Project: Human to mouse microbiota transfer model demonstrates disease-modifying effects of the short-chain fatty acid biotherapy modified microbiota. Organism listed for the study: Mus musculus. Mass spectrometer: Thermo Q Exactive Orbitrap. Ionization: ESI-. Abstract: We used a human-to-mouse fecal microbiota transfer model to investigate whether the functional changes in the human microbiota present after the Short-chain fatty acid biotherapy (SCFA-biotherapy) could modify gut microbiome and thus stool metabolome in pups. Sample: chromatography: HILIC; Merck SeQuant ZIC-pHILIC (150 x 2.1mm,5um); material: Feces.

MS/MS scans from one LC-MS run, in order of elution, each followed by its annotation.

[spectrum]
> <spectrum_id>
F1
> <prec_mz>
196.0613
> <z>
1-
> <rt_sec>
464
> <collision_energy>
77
66.0346,21 (C4H4N-)
72.9928,5 (C2HO3-)
79.9571,4
80.9650,4
94.0297,100 (C5H4NO-)
95.0330,6
121.0294,3
122.0610,6 (C7H8NO- (C2H2O3 lost))
123.0451,3
124.0403,5 (C6H6NO2- (C3H4O2 lost))
135.0451,3
136.0529,6
138.0322,2
153.0555,2
166.0507,3
Call: Likely formula C9H11NO4 ([M-H]-, ion C9H10NO4-).
Possible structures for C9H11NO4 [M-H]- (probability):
alapyridaine, CC(C(=O)[O-])[n+]1cc(O)ccc1CO: 6%
2-[2-formyl-5-(hydroxymethyl)pyrrol-1-yl]propanoic acid, CC(C(=O)O)n1c(C=O)ccc1CO (in silico): 3%
CCn1cc(C(=O)O)c(=O)cc1CO (in silico): 3%
none of these: 88%

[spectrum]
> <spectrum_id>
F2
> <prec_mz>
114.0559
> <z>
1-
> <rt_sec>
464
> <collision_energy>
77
57.0341,3
58.0294,100 (C2H4NO- (C3H4O lost))
59.0328,3
68.9955,14
69.0343,6 (C4H5O- (CH3NO lost))
70.0294,4 (C3H4NO- (C2H4O lost))
71.0135,4
83.0137,8 (C4H3O2- (CH5N lost))
85.0292,6 (C4H5O2- (CH3N lost))
87.0086,5
95.0136,3
96.0454,14 (C5H6NO- (H2O lost))
114.0561,5 (C5H8NO2- precursor)
Call: The ion is C5H8NO2-.

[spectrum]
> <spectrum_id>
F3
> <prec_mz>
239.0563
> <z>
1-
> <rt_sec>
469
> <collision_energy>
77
57.0342,11 (C3H5O-)
68.0251,11
69.0343,19 (C4H5O-)
72.9928,14 (C2HO3-)
79.9571,28
80.9650,22
83.0501,11 (C5H7O-)
85.0293,12 (C4H5O2-)
94.0297,14
97.0293,33 (C5H5O2-)
108.0454,12
109.0294,11 (C6H5O2-)
111.0086,23 (C5H3O3-)
113.0243,23 (C5H5O3-)
123.0324,28
123.0448,12 (C7H7O2-)
125.0243,100 (C6H5O3-)
137.0244,12 (C7H5O3-)
139.0399,43 (C7H7O3-)
150.0560,11
165.0194,12 (C8H5O4- (C3H6O2 lost))
239.0560,11 (C11H11O6- precursor)
Call: The ion is C11H11O6-.

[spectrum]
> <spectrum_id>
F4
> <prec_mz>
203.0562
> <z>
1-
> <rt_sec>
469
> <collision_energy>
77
59.0134,43 (C2H3O2-)
66.0346,42
69.0342,33 (C4H5O-)
71.0135,69 (C3H3O2-)
71.0499,67 (C4H7O-)
73.0292,28 (C3H5O2-)
79.9571,62
80.9650,49
81.0344,27 (C5H5O-)
83.0137,22 (C4H3O2-)
83.0501,26 (C5H7O-)
85.0293,69 (C4H5O2-)
87.0086,22 (C3H3O3-)
87.0450,100 (C4H7O2-)
95.0501,14 (C6H7O-)
97.0294,20 (C5H5O2-)
98.0246,24
99.0450,79 (C5H7O2-)
111.0450,35 (C6H7O2- (C2H4O4 lost))
123.0450,21 (C7H7O2- (CH4O4 lost))
160.0403,42
203.0559,73 (C8H11O6- precursor)
Call: The ion is C8H11O6-.

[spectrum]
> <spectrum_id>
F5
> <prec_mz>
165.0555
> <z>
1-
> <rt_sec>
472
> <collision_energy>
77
106.0424,2
108.0216,2
119.0501,55 (C8H7O- (CH2O2 lost))
120.0534,6
121.0294,21 (C7H5O2- (C2H4O lost))
121.0657,100 (C8H9O- (CO2 lost))
122.0329,2
122.0690,12
165.0556,7 (C9H9O3- precursor)
Call: The ion is C9H9O3-.

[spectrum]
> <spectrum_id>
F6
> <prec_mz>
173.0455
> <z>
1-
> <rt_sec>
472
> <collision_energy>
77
57.0342,35 (C3H5O-)
59.0134,100 (C2H3O2-)
60.0168,3
69.0342,4 (C4H5O-)
71.0135,14 (C3H3O2-)
73.0293,5 (C3H5O2-)
74.0245,7
79.9571,29
83.0501,9 (C5H7O- (C2H2O4 lost))
85.0294,3
85.0657,3
87.0085,3
87.0450,2
88.0403,3
96.0454,3
99.0450,4 (C5H7O2- (C2H2O3 lost))
111.0450,14 (C6H7O2- (CH2O3 lost))
113.0243,4
129.0556,74 (C6H9O3- (CO2 lost))
130.0588,7
130.0870,5
173.0454,8 (C7H9O5- precursor)
Call: The ion is C7H9O5-.

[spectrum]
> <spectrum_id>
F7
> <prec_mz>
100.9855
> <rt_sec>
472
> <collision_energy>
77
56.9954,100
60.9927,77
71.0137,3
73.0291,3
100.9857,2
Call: No annotation.

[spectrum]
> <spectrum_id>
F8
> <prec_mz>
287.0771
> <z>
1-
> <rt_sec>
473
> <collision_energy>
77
59.0135,23 (C2H3O2-)
63.0236,23 (C5H3-)
65.0029,73 (C4HO-)
80.9650,17
83.0137,29 (C4H3O2-)
107.0137,28
117.0345,18 (C8H5O-)
124.0402,44
125.0243,58 (C6H5O3-)
135.0450,32 (C8H7O2-)
151.0035,38
157.0656,23 (C11H9O-)
159.0450,100 (C10H7O2-)
161.0243,43 (C9H5O3-)
165.0191,63 (C8H5O4-)
173.0607,16 (C11H9O2-)
183.0449,54
199.0764,15
201.0556,39
225.0555,31
243.0657,14
269.0453,23
Call: The ion is C12H15O8-.
